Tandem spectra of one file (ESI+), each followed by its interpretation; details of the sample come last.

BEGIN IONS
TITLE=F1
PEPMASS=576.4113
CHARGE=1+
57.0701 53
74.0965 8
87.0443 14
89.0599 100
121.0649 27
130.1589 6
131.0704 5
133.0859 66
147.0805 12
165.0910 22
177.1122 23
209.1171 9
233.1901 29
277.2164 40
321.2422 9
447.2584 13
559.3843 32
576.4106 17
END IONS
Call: The ion is C30H58NO9+. Eluted at 393 s.
Peak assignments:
  57.0701: C4H9+
  87.0443: C4H7O2+
  89.0599: C4H9O2+
  121.0649: C8H9O+
  131.0704: C6H11O3+
  133.0859: C6H13O3+
  147.0805: C10H11O+
  165.0910: C10H13O2+
  177.1122: C8H17O4+
  209.1171: C12H17O3+
  233.1901: C16H25O+
  277.2164: C18H29O2+
  447.2584: C22H39O9+ (C8H19N lost)
  559.3843: C30H55O9+ (NH3 lost)
  576.4106: C30H58NO9+ precursor

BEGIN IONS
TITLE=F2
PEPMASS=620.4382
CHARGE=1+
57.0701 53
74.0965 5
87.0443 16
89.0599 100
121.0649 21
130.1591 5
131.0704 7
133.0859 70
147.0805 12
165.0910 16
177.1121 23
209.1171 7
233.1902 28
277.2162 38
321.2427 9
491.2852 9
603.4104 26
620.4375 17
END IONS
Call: The ion is C32H62NO10+. Eluted at 395 s.
Peak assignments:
  57.0701: C4H9+
  87.0443: C4H7O2+
  89.0599: C4H9O2+
  121.0649: C8H9O+
  131.0704: C6H11O3+
  133.0859: C6H13O3+
  147.0805: C10H11O+
  165.0910: C10H13O2+
  177.1121: C8H17O4+
  209.1171: C12H17O3+
  233.1902: C16H25O+
  277.2162: C18H29O2+
  321.2427: C20H33O3+
  491.2852: C24H43O10+ (C8H19N lost)
  603.4104: C32H59O10+ (NH3 lost)
  620.4375: C32H62NO10+ precursor

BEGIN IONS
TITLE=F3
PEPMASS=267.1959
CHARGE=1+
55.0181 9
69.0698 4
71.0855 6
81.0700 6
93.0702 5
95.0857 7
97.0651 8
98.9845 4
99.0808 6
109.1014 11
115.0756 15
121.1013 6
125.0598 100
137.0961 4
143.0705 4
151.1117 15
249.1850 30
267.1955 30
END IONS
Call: The ion is C16H27O3+. Eluted at 395 s.
Peak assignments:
  55.0181: C3H3O+
  69.0698: C5H9+ (C11H18O3 lost)
  71.0855: C5H11+ (C11H16O3 lost)
  81.0700: C6H9+ (C10H18O3 lost)
  93.0702: C7H9+ (C9H18O3 lost)
  95.0857: C7H11+ (C9H16O3 lost)
  97.0651: C6H9O+ (C10H18O2 lost)
  99.0808: C6H11O+ (C10H16O2 lost)
  109.1014: C8H13+ (C8H14O3 lost)
  115.0756: C6H11O2+ (C10H16O lost)
  121.1013: C9H13+ (C7H14O3 lost)
  125.0598: C7H9O2+ (C9H18O lost)
  137.0961: C9H13O+ (C7H14O2 lost)
  151.1117: C10H15O+ (C6H12O2 lost)
  249.1850: C16H25O2+ (H2O lost)
  267.1955: C16H27O3+ precursor

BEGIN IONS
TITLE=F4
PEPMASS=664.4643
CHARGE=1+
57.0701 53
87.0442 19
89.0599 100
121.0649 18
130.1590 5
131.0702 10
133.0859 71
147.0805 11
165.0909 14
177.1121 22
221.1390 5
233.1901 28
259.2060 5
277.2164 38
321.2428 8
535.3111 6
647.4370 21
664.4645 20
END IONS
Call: Level 3: related to the [M+NH4]+ ion of Nonoxynol-9, CCCCCCCCCc1ccc(OCCOCCOCCOCCOCCOCCOCCOCCOCCO)cc1, with +CH2O (+30.0106 Da). Formula C34H62O11, [M+NH4]+. The formula is firmer than the structure. Eluted at 396 s.
Peak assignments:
  57.0701: C4H9+
  87.0442: C4H7O2+
  89.0599: C4H9O2+
  121.0649: C8H9O+
  131.0702: C6H11O3+
  133.0859: C6H13O3+
  147.0805: C10H11O+
  165.0909: C10H13O2+
  177.1121: C8H17O4+
  221.1390: C10H21O5+
  277.2164: C18H29O2+
  321.2428: C20H33O3+
  647.4370: C34H63O11+ (NH3 lost)
  664.4645: C34H66NO11+ precursor

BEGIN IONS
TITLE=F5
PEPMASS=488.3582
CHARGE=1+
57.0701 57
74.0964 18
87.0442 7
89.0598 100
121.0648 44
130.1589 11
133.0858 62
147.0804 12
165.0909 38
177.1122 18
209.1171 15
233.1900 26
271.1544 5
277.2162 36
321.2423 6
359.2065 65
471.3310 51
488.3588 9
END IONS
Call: The ion is C26H50NO7+. Eluted at 397 s.
Peak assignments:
  57.0701: C4H9+
  87.0442: C4H7O2+
  121.0648: C8H9O+
  147.0804: C10H11O+
  165.0909: C10H13O2+
  209.1171: C12H17O3+
  233.1900: C16H25O+
  271.1544: C14H23O5+
  359.2065: C18H31O7+ (C8H19N lost)
  471.3310: C26H47O7+ (NH3 lost)
  488.3588: C26H50NO7+ precursor

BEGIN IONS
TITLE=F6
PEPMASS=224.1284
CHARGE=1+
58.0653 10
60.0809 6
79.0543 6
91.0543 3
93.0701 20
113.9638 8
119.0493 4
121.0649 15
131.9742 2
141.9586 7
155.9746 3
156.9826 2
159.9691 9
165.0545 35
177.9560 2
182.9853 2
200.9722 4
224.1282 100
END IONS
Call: The ion is C12H18NO3+. Eluted at 397 s.
Peak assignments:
  58.0653: C3H8N+ (C9H10O3 lost)
  60.0809: C3H10N+ (C9H8O3 lost)
  79.0543: C6H7+ (C6H11NO3 lost)
  91.0543: C7H7+ (C5H11NO3 lost)
  93.0701: C7H9+ (C5H9NO3 lost)
  119.0493: C8H7O+ (C4H11NO2 lost)
  121.0649: C8H9O+ (C4H9NO2 lost)
  165.0545: C9H9O3+ (C3H9N lost)
  224.1282: C12H18NO3+ precursor

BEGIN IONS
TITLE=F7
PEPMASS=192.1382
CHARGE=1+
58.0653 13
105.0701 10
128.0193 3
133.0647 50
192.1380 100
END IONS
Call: The ion is C12H18NO+. Eluted at 399 s.
Peak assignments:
  58.0653: C3H8N+ (C9H10O lost)
  105.0701: C8H9+ (C4H9NO lost)
  133.0647: C9H9O+ (C3H9N lost)
  192.1380: C12H18NO+ precursor
Candidates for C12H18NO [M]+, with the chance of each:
  (4-acetylphenyl)methyl-trimethylazanium, CC(=O)c1ccc(C[N+](C)(C)C)cc1 30%
  none of these 70%

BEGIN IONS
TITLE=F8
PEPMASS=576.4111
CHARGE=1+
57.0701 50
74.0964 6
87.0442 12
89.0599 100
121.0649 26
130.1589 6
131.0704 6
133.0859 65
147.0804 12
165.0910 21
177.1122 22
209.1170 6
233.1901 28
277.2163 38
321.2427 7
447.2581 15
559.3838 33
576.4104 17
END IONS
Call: The ion is C30H58NO9+. Eluted at 400 s.
Peak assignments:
  57.0701: C4H9+
  87.0442: C4H7O2+
  89.0599: C4H9O2+
  121.0649: C8H9O+
  131.0704: C6H11O3+
  133.0859: C6H13O3+
  147.0804: C10H11O+
  165.0910: C10H13O2+
  177.1122: C8H17O4+
  209.1170: C12H17O3+
  233.1901: C16H25O+
  277.2163: C18H29O2+
  447.2581: C22H39O9+ (C8H19N lost)
  559.3838: C30H55O9+ (NH3 lost)
  576.4104: C30H58NO9+ precursor

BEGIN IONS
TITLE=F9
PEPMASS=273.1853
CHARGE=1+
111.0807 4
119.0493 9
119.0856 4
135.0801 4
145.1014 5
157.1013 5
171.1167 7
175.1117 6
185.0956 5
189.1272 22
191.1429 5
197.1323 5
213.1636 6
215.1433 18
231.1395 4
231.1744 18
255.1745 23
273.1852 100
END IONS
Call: Ion C18H25O2+, likely [M+H]+ of C18H24O2; structure open. Eluted at 404 s.
Peak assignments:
  111.0807: C7H11O+ (C11H14O lost)
  119.0493: C8H7O+ (C10H18O lost)
  119.0856: C9H11+ (C9H14O2 lost)
  135.0801: C9H11O+ (C9H14O lost)
  145.1014: C11H13+ (C7H12O2 lost)
  157.1013: C12H13+ (C6H12O2 lost)
  171.1167: C13H15+ (C5H10O2 lost)
  175.1117: C12H15O+ (C6H10O lost)
  185.0956: C13H13O+ (C5H12O lost)
  189.1272: C13H17O+ (C5H8O lost)
  191.1429: C13H19O+ (C5H6O lost)
  197.1323: C15H17+ (C3H8O2 lost)
  213.1636: C16H21+ (C2H4O2 lost)
  215.1433: C15H19O+ (C3H6O lost)
  231.1395: C15H19O2+ (C3H6 lost)
  231.1744: C16H23O+ (C2H2O lost)
  255.1745: C18H23O+ (H2O lost)
  273.1852: C18H25O2+ precursor
Candidates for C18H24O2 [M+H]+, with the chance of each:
  4-oxo-beta-apo-13-carotenone, CC(=O)C=CC=C(C)C=CC1=C(C)C(=O)CCC1(C)C 30%
  none of these 70%

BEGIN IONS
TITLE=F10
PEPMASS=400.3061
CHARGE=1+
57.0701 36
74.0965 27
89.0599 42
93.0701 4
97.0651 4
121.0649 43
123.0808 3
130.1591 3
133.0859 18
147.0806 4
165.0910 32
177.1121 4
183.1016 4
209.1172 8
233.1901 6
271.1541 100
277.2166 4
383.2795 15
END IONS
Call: The ion is C22H42NO5+. Class: Benzene and substituted derivatives. Eluted at 404 s.
Peak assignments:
  57.0701: C4H9+
  121.0649: C8H9O+
  147.0806: C10H11O+
  165.0910: C10H13O2+
  209.1172: C12H17O3+ (C10H25NO2 lost)
  271.1541: C14H23O5+ (C8H19N lost)
  383.2795: C22H39O5+ (NH3 lost)

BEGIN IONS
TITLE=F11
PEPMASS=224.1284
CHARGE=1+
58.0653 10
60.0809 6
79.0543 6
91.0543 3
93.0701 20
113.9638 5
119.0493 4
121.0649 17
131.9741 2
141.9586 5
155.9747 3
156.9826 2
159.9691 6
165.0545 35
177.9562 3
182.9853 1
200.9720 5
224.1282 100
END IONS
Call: The ion is C12H18NO3+. Eluted at 404 s.
Peak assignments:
  58.0653: C3H8N+ (C9H10O3 lost)
  60.0809: C3H10N+ (C9H8O3 lost)
  79.0543: C6H7+ (C6H11NO3 lost)
  91.0543: C7H7+ (C5H11NO3 lost)
  93.0701: C7H9+ (C5H9NO3 lost)
  119.0493: C8H7O+ (C4H11NO2 lost)
  121.0649: C8H9O+ (C4H9NO2 lost)
  165.0545: C9H9O3+ (C3H9N lost)
  224.1282: C12H18NO3+ precursor

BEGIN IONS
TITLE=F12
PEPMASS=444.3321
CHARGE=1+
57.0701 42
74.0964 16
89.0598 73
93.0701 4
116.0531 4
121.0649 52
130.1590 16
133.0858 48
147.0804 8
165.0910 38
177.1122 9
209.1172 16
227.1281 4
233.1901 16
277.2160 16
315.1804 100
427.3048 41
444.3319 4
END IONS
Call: The ion is C24H46NO6+. Eluted at 405 s.
Peak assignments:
  57.0701: C4H9+
  93.0701: C7H9+
  121.0649: C8H9O+
  147.0804: C10H11O+
  165.0910: C10H13O2+
  209.1172: C12H17O3+
  233.1901: C16H25O+
  315.1804: C16H27O6+ (C8H19N lost)
  427.3048: C24H43O6+ (NH3 lost)
  444.3319: C24H46NO6+ precursor

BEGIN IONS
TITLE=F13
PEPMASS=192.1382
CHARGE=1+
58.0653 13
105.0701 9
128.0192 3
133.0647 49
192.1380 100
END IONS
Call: The ion is C12H18NO+. Eluted at 405 s.
Peak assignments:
  58.0653: C3H8N+ (C9H10O lost)
  105.0701: C8H9+ (C4H9NO lost)
  133.0647: C9H9O+ (C3H9N lost)
  192.1380: C12H18NO+ precursor
Candidates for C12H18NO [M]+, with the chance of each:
  (4-acetylphenyl)methyl-trimethylazanium, CC(=O)c1ccc(C[N+](C)(C)C)cc1 30%
  none of these 70%

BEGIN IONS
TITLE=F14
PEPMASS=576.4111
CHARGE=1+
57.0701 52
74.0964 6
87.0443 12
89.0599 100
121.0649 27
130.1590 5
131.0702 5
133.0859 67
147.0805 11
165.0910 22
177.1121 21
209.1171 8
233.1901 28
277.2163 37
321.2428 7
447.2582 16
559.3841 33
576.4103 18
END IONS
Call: The ion is C30H58NO9+. Eluted at 406 s.
Peak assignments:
  57.0701: C4H9+
  87.0443: C4H7O2+
  89.0599: C4H9O2+
  121.0649: C8H9O+
  131.0702: C6H11O3+
  133.0859: C6H13O3+
  147.0805: C10H11O+
  165.0910: C10H13O2+
  177.1121: C8H17O4+
  209.1171: C12H17O3+
  233.1901: C16H25O+
  277.2163: C18H29O2+
  447.2582: C22H39O9+ (C8H19N lost)
  559.3841: C30H55O9+ (NH3 lost)
  576.4103: C30H58NO9+ precursor

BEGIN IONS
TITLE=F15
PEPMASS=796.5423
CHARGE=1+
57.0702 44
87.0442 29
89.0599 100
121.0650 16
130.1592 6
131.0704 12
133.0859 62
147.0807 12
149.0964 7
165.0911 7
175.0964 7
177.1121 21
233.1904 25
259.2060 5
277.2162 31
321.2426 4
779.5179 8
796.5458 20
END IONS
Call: Ion C40H78NO14+, likely [M+NH4]+ of C40H74O14; structure open. Class: Benzene and substituted derivatives. Eluted at 406 s.
Peak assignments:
  57.0702: C4H9+
  87.0442: C4H7O2+
  89.0599: C4H9O2+
  121.0650: C8H9O+
  131.0704: C6H11O3+
  133.0859: C6H13O3+
  147.0807: C10H11O+
  149.0964: C10H13O+
  165.0911: C10H13O2+
  175.0964: C8H15O4+
  177.1121: C8H17O4+
  233.1904: C16H25O+
  259.2060: C18H27O+
  277.2162: C18H29O2+
  321.2426: C20H33O3+
  779.5179: C40H75O14+ (NH3 lost)
  796.5458: C40H78NO14+ precursor
Candidates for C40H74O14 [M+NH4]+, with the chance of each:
  Triton X-100.13, CC(C)(C)CC(C)(C)c1ccc(OCCOCCOCCOCCOCCOCCOCCOCCOCCOCCOCCOCCOCCO)cc1 48%
  CCCCCCCCc1ccc(OCCOCCOCCOCCOCCOCCOCCOCCOCCOCCOCCOCCOCCO)cc1 15%
  none of these 37%

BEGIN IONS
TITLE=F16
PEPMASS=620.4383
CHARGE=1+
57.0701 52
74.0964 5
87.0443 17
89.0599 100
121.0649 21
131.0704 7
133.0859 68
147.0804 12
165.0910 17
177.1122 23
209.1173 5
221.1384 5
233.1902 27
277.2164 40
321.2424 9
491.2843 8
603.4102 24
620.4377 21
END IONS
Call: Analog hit: Nonoxynol-9 | CCCCCCCCCc1ccc(OCCOCCOCCOCCOCCOCCOCCOCCOCCO)cc1 | [M+NH4]+ | delta -14.0157 | -CH2. That gives C32H58O10 ([M+NH4]+). Suggests one CH2 fewer (demethylated form or lower homolog). The formula is firmer than the structure. Eluted at 407 s.
Peak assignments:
  57.0701: C4H9+
  87.0443: C4H7O2+
  89.0599: C4H9O2+
  121.0649: C8H9O+
  131.0704: C6H11O3+
  133.0859: C6H13O3+
  147.0804: C10H11O+
  165.0910: C10H13O2+
  177.1122: C8H17O4+
  209.1173: C12H17O3+
  221.1384: C10H21O5+
  233.1902: C16H25O+
  277.2164: C18H29O2+
  321.2424: C20H33O3+
  491.2843: C24H43O10+ (C8H19N lost)
  603.4102: C32H59O10+ (NH3 lost)
  620.4377: C32H62NO10+ precursor

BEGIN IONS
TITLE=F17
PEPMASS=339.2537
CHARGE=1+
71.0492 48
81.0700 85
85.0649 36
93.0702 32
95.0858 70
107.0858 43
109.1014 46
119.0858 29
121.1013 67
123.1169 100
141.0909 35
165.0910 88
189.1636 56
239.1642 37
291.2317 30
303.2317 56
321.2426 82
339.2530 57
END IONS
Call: The ion is C20H35O4+. Eluted at 407 s.
Peak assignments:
  71.0492: C4H7O+
  81.0700: C6H9+
  85.0649: C5H9O+
  93.0702: C7H9+
  95.0858: C7H11+
  107.0858: C8H11+
  109.1014: C8H13+
  119.0858: C9H11+
  121.1013: C9H13+
  123.1169: C9H15+
  141.0909: C8H13O2+ (C12H22O2 lost)
  165.0910: C10H13O2+ (C10H22O2 lost)
  189.1636: C14H21+ (C6H14O4 lost)
  239.1642: C14H23O3+ (C6H12O lost)
  291.2317: C19H31O2+ (CH4O2 lost)
  303.2317: C20H31O2+ (2 H2O lost)
  321.2426: C20H33O3+ (H2O lost)
  339.2530: C20H35O4+ precursor

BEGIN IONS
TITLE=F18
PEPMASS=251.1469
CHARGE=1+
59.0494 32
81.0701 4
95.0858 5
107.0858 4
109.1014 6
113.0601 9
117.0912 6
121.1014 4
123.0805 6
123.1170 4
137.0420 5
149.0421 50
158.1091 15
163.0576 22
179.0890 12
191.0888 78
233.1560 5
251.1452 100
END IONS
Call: The ion is C15H23OS+. Eluted at 408 s.
Peak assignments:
  59.0494: C3H7O+ (C12H16S lost)
  81.0701: C6H9+ (C9H14OS lost)
  95.0858: C7H11+ (C8H12OS lost)
  107.0858: C8H11+ (C7H12OS lost)
  109.1014: C8H13+ (C7H10OS lost)
  121.1014: C9H13+ (C6H10OS lost)
  123.0805: C8H11O+ (C7H12S lost)
  123.1170: C9H15+ (C6H8OS lost)
  137.0420: C8H9S+ (C7H14O lost)
  149.0421: C9H9S+ (C6H14O lost)
  158.1091: C12H14+•
  163.0576: C10H11S+ (C5H12O lost)
  179.0890: C11H15S+ (C4H8O lost)
  191.0888: C12H15S+ (C3H8O lost)
  251.1452: C15H23OS+ precursor

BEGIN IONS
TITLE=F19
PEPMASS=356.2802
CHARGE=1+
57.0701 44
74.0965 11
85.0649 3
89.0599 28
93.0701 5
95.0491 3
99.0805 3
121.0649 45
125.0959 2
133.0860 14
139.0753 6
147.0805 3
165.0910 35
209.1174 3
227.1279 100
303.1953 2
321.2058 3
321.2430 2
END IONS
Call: The ion is C20H38NO4+. Eluted at 408 s.
Peak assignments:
  57.0701: C4H9+
  93.0701: C7H9+
  121.0649: C8H9O+
  139.0753: C8H11O2+
  165.0910: C10H13O2+ (C10H25NO2 lost)
  227.1279: C12H19O4+ (C8H19N lost)

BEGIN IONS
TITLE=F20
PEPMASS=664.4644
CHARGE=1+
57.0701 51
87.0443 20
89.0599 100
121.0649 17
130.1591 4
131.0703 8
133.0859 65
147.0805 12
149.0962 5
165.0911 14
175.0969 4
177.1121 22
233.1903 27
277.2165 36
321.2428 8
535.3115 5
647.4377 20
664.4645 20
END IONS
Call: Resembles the [M+NH4]+ spectrum of Nonoxynol-9 (CCCCCCCCCc1ccc(OCCOCCOCCOCCOCCOCCOCCOCCOCCO)cc1, m/z 634.4525); the precursor differs by +CH2O. That gives C34H62O11 ([M+NH4]+). The scaffold is a hypothesis. Eluted at 408 s.
Peak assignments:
  57.0701: C4H9+
  87.0443: C4H7O2+
  89.0599: C4H9O2+
  121.0649: C8H9O+
  131.0703: C6H11O3+
  133.0859: C6H13O3+
  147.0805: C10H11O+
  149.0962: C10H13O+
  165.0911: C10H13O2+
  175.0969: C8H15O4+
  177.1121: C8H17O4+
  277.2165: C18H29O2+
  321.2428: C20H33O3+
  647.4377: C34H63O11+ (NH3 lost)
  664.4645: C34H66NO11+ precursor

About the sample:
Organism listed for the study: Cyanobacteria
Acquired on: Q Exactive
Study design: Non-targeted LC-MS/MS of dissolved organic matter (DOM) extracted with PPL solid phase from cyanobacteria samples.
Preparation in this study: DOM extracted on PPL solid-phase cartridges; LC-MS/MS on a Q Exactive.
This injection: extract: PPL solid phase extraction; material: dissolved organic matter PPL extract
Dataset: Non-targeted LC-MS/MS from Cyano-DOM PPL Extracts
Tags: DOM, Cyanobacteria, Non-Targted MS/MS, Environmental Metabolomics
